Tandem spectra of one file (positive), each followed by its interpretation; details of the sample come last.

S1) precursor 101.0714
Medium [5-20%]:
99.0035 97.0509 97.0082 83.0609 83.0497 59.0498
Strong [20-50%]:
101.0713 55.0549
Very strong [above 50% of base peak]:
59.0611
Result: C4H9N2O+; most likely C4H8N2O as [M+H]+. No structure assigned. RT = 2.0 min.
Possible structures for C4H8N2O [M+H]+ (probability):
  N'-ethenylacetohydrazide, C=CNNC(C)=O (0.11)
  something else (0.89)
Fragment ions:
  59.0498: C3H7O+
  59.0611: C2H7N2+
  83.0609: C4H7N2+
  101.0713: precursor

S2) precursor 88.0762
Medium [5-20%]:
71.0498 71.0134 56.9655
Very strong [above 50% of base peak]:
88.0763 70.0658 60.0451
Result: C4H10NO+; most likely C4H9NO as [M+H]+. No structure assigned. RT = 1.4 min.
Possible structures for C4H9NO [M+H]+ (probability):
  N-ethylacetamide, CCNC(C)=O (0.43)
  3-methylazetidin-2-ol, CC1CNC1O (0.06)
  1-methylazetidin-2-ol, CN1CCC1O (0.06)
  2-methylazetidin-2-ol, CC1(O)CCN1 (0.04)
  something else (0.41)
Fragment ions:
  60.0451: C2H6NO+
  70.0658: C4H8N+
  71.0498: C4H7O+
  88.0763: precursor

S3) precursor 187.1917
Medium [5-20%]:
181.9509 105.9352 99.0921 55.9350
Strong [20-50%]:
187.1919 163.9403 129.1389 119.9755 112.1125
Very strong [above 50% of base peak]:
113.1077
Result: C9H23N4+; most likely C9H22N4 as [M+H]+. No structure assigned. RT = 2.7 min.
Fragment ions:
  99.0921: C5H11N2+
  112.1125: C7H14N+
  113.1077: C6H13N2+
  129.1389: C7H17N2+
  187.1919: precursor

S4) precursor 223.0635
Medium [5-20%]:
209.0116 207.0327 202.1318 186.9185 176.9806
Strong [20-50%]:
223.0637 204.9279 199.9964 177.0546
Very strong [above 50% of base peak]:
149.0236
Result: No confident match or formula. RT = 1.8 min

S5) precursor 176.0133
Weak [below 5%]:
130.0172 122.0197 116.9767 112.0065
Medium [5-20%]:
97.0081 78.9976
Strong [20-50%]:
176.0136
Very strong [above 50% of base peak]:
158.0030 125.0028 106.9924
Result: No annotation. RT = 2.3 min

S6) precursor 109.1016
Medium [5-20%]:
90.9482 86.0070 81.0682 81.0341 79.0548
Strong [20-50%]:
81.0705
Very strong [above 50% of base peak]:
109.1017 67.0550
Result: Ion formula C8H13+; adduct and structure open. RT = 0.1 min.
Possible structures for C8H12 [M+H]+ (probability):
  4-Vinylcyclohexene, C=CC1CC=CCC1 (0.09)
  something else (0.91)
Fragment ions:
  67.0550: C5H7+
  79.0548: C6H7+
  81.0705: C6H9+
  109.1017: precursor

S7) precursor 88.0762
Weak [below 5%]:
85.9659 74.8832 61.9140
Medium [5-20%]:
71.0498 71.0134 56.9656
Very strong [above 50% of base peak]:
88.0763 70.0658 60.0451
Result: C4H10NO+; most likely C4H9NO as [M+H]+. No structure assigned. RT = 0.5 min.
Possible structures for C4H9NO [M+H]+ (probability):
  N-ethylacetamide, CCNC(C)=O (0.43)
  3-methylazetidin-2-ol, CC1CNC1O (0.06)
  1-methylazetidin-2-ol, CN1CCC1O (0.06)
  2-methylazetidin-2-ol, CC1(O)CCN1 (0.04)
  something else (0.41)
Fragment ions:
  60.0451: C2H6NO+
  70.0658: C4H8N+
  71.0498: C4H7O+
  88.0763: precursor

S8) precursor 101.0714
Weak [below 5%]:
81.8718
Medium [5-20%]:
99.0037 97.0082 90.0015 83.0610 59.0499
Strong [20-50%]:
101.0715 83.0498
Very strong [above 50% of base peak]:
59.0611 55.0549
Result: C4H9N2O+; most likely C4H8N2O as [M+H]+. No structure assigned. RT = 0.8 min.
Possible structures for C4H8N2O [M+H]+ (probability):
  N'-ethenylacetohydrazide, C=CNNC(C)=O (0.11)
  something else (0.89)
Fragment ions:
  59.0499: C3H7O+
  59.0611: C2H7N2+
  83.0610: C4H7N2+
  101.0715: precursor

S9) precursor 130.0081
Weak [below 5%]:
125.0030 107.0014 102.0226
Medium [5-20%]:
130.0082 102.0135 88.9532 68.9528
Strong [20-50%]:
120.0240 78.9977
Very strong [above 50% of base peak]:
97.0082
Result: Unassigned. RT = 1.1 min

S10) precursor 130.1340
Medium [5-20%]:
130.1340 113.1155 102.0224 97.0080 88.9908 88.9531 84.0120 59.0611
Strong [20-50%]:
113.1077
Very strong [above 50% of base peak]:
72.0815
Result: C6H16N3+; most likely C6H15N3 as [M+H]+. No structure assigned. RT = 2.7 min.
Fragment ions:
  59.0611: C2H7N2+
  72.0815: C4H10N+
  113.1077: C6H13N2+
  130.1340: precursor

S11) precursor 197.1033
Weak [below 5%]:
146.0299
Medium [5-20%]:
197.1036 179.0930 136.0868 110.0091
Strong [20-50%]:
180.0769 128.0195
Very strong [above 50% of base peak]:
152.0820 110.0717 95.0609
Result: C8H13N4O2+; most likely C8H12N4O2 as [M+H]+. No structure assigned. RT = 2.8 min.
Possible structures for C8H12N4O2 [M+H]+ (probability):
  N-acetyl-2-amino-3-(1H-imidazol-5-yl)propanamide, CC(=O)NC(=O)C(N)Cc1cnc[nH]1 (0.30)
  2-acetamido-3-(1H-imidazol-5-yl)propanamide, CC(=O)NC(Cc1cnc[nH]1)C(N)=O (0.30)
  CC(=N)NC(Cc1cnc[nH]1)C(=O)O (in silico) (0.03)
  something else (0.37)
Fragment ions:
  95.0609: C5H7N2+
  110.0717: C5H8N3+
  136.0868: C7H10N3+
  152.0820: C7H10N3O+
  179.0930: C8H11N4O+
  180.0769: C8H10N3O2+
  197.1036: precursor

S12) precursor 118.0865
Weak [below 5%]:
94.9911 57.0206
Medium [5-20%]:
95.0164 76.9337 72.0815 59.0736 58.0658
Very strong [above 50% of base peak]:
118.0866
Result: Ion formula C5H12NO2+; adduct and structure open. RT = 2.3 min.
Fragment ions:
  58.0658: C3H8N+
  72.0815: C4H10N+
  118.0866: precursor

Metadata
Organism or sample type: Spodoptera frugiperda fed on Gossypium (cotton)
Mass spectrometer: Q Exactive
Preparation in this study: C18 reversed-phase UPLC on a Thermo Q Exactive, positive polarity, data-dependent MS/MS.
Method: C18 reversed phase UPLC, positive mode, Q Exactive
Material: larval midgut content
Study: Massive Cotton pos gutcontent faeces
